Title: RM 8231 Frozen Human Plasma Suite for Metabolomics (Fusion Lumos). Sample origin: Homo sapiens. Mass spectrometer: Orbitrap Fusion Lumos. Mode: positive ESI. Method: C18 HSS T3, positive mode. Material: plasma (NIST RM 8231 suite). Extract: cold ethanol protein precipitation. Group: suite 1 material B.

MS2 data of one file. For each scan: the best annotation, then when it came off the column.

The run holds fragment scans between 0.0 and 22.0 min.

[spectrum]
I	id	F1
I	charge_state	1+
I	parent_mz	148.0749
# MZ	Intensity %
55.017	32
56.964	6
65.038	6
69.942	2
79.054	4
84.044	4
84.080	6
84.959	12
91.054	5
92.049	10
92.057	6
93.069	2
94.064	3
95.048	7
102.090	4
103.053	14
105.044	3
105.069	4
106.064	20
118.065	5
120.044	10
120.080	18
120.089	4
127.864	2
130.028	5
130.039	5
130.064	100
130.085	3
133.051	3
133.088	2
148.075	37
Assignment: Composition C9H10NO+; not identified further. Eluted at 10.72 min.
Peaks: 55.017 C3H3O+ (C6H7N lost); 65.038 C5H5+ (C4H5NO lost); 91.054 C7H7+ (C2H3NO lost); 92.049 C6H6N+ (C3H4O lost); 95.048 C6H7O+ (C3H3N lost); 103.053 C8H7+ (CH3NO lost); 105.069 C8H9+ (HNCO lost); 106.064 C7H8N+ (C2H2O lost); 118.065 C8H8N+ (CH2O lost); 120.044 C7H6NO+ (C2H4 lost); 120.080 C8H10N+ (CO lost); 130.064 C9H8N+ (H2O lost); 148.075 C9H10NO+ precursor

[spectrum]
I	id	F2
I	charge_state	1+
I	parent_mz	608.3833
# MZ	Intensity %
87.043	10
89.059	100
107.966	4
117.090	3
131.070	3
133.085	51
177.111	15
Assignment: Formula C26H54O14, ion [M+NH4]+. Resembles HO-PEG13-OH (OCCOCCOCCOCCOCCOCCOCCOCCOCCOCCOCCOCCOCCO) but not peak for peak; possibly an isomer. Eluted at 11.44 min.
Peaks: 87.043 C4H7O2+; 89.059 C4H9O2+; 117.090 C6H13O2+; 133.085 C6H13O3+; 177.111 C8H17O4+

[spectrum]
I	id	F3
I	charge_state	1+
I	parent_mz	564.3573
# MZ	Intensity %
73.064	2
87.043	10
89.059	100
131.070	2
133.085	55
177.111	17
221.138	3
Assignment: dodecaethylene glycol, C24H50O13, [M+NH4]+, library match (level 2). SMILES OCCOCCOCCOCCOCCOCCOCCOCCOCCOCCOCCOCCO. Class: Organic oxygen compounds > Organooxygen compounds. Eluted at 11.08 min.
Peaks: 73.064 C4H9O+; 87.043 C4H7O2+; 89.059 C4H9O2+; 131.070 C6H11O3+; 133.085 C6H13O3+; 177.111 C8H17O4+; 221.138 C10H21O5+

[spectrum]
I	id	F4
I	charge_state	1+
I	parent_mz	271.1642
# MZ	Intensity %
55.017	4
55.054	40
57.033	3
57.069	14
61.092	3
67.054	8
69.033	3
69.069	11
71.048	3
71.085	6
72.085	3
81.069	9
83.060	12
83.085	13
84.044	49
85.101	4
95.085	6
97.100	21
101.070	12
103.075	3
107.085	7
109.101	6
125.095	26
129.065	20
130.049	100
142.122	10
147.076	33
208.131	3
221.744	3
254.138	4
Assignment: C13H22N2O4, seen as [M+H]+: FA 8:1 amide of glutamine. Compound class: N-acyl amide. Eluted at 12.11 min.
Peaks: 55.017 C3H3O+; 55.054 C4H7+; 67.054 C5H7+; 69.033 C4H5O+; 69.069 C5H9+; 81.069 C6H9+; 83.060 C4H7N2+; 83.085 C6H11+; 84.044 C4H6NO+; 97.100 C7H13+; 101.070 C4H9N2O+; 107.085 C8H11+; 125.095 C8H13O+; 129.065 C5H9N2O2+; 130.049 C5H8NO3+; 142.122 C8H16NO+; 147.076 C5H11N2O3+; 208.131 C12H18NO2+ (CH5NO2 lost)

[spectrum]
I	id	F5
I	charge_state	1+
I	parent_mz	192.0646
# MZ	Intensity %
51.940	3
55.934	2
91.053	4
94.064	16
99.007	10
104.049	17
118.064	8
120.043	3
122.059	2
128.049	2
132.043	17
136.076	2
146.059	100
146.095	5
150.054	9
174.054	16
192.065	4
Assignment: C10H10NO3+; most likely C10H9NO3 as [M+H]+. No structure assigned. Eluted at 11.49 min.
Peaks: 94.064 C6H8N+ (C4H2O3 lost); 99.007 C4H3O3+ (C6H7N lost); 104.049 C7H6N+ (C3H4O3 lost); 118.064 C8H8N+ (C2H2O3 lost); 132.043 C8H6NO+ (C2H4O2 lost); 146.059 C9H8NO+ (CH2O2 lost); 150.054 C8H8NO2+ (C2H2O lost); 174.054 C10H8NO2+ (H2O lost); 192.065 C10H10NO3+ precursor

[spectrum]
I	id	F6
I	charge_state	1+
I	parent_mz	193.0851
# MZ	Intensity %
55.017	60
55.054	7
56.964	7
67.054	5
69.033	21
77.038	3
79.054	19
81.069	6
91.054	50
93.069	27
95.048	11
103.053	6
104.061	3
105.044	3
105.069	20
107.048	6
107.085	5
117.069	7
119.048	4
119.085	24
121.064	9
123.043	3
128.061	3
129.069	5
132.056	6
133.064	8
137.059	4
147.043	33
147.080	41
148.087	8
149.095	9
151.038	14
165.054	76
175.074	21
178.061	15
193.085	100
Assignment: Composition C11H13O3+; not identified further. Possibly formed in the source. Eluted at 11.71 min.
Peaks: 55.017 C3H3O+; 55.054 C4H7+; 67.054 C5H7+; 69.033 C4H5O+; 79.054 C6H7+; 81.069 C6H9+; 91.054 C7H7+; 93.069 C7H9+; 95.048 C6H7O+ (C5H6O2 lost); 103.053 C8H7+ (C3H6O3 lost); 105.069 C8H9+ (C3H4O3 lost); 107.048 C7H7O+ (C4H6O2 lost); 107.085 C8H11+ (C3H2O3 lost); 117.069 C9H9+ (C2H4O3 lost); 119.048 C8H7O+ (C3H6O2 lost); 119.085 C9H11+ (C2H2O3 lost); 121.064 C8H9O+ (C3H4O2 lost); 129.069 C10H9+ (CH2O2 + H2O lost); 133.064 C9H9O+ (C2H4O2 lost); 137.059 C8H9O2+ (C3H4O lost); 147.043 C9H7O2+ (C2H6O lost); 147.080 C10H11O+ (CH2O2 lost); 148.087 C10H12O+•; 149.095 C10H13O+ (CO2 lost); 151.038 C8H7O3+ (C3H6 lost); 165.054 C9H9O3+ (C2H4 lost); 175.074 C11H11O2+ (H2O lost); 178.061 C10H10O3+•; 193.085 C11H13O3+ precursor

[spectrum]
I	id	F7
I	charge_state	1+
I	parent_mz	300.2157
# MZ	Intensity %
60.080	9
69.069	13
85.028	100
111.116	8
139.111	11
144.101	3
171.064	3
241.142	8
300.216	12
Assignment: [M+H]+ of CAR 9:1, C16H29NO4 (rule-based lipid annotation). Eluted at 12.17 min.
Peaks: 60.080 C3H10N+; 69.069 C5H9+; 85.028 C4H5O2+; 111.116 C8H15+; 139.111 C9H15O+; 241.142 C13H21O4+ (C3H9N lost); 300.216 C16H30NO4+ precursor

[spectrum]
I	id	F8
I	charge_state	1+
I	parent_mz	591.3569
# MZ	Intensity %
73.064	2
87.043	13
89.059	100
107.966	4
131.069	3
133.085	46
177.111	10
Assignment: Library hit: HO-PEG13-OH; C26H54O14; [M+H]+; OCCOCCOCCOCCOCCOCCOCCOCCOCCOCCOCCOCCOCCO. Eluted at 11.44 min.
Peaks: 87.043 C4H7O2+; 89.059 C4H9O2+; 131.069 C6H11O3+; 133.085 C6H13O3+; 177.111 C8H17O4+

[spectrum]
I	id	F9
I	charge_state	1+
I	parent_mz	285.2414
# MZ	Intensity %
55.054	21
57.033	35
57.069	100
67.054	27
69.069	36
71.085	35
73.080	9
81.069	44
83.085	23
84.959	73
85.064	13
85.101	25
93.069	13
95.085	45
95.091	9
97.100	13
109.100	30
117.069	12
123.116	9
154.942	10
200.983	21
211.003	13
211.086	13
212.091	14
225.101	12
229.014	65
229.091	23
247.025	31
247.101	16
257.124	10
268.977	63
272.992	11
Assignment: Composition C17H33O3+; not identified further. Eluted at 11.89 min.
Peaks: 55.054 C4H7+; 57.033 C3H5O+; 57.069 C4H9+; 67.054 C5H7+; 69.069 C5H9+; 71.085 C5H11+; 81.069 C6H9+; 83.085 C6H11+; 85.064 C5H9O+; 85.101 C6H13+; 93.069 C7H9+; 95.085 C7H11+; 97.100 C7H13+; 109.100 C8H13+; 117.069 C9H9+; 123.116 C9H15+

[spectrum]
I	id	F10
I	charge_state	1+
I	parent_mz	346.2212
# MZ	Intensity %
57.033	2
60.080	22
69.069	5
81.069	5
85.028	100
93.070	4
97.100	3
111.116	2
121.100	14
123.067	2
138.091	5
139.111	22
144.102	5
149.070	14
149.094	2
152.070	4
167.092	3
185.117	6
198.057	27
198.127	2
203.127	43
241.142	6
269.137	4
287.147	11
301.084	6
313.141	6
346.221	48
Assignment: Fragments are those of a acylcarnitine. Mass fits CAR 10:1;O2, C17H31NO6, as [M+H]+. Eluted at 10.89 min.
Peaks: 60.080 C3H10N+; 69.069 C5H9+; 81.069 C6H9+; 85.028 C4H5O2+; 121.100 C9H13+; 138.091 C8H12NO+; 139.111 C9H15O+; 144.102 C7H14NO2+; 203.127 C10H19O4+; 241.142 C13H21O4+; 287.147 C14H23O6+ (C3H9N lost); 346.221 C17H32NO6+ precursor

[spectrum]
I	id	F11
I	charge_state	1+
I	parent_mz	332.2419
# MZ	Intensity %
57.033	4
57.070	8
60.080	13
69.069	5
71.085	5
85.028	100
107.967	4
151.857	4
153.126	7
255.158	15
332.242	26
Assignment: Lipid: CAR 10:0;O (C17H33NO5, [M+H]+). Eluted at 11.02 min.
Peaks: 57.033 C3H5O+; 57.070 C4H9+; 60.080 C3H10N+; 69.069 C5H9+; 71.085 C5H11+; 85.028 C4H5O2+; 153.126 C10H17O+; 255.158 C14H23O4+ (C3H11NO lost); 332.242 C17H34NO5+ precursor

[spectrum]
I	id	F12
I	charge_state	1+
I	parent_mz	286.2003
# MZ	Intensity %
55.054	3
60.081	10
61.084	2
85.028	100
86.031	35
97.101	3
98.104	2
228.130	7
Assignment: Level 3: CAR 8:1 | C15H27NO4 | [M+H]+. Eluted at 11.19 min.
Peaks: 60.081 C3H10N+; 85.028 C4H5O2+
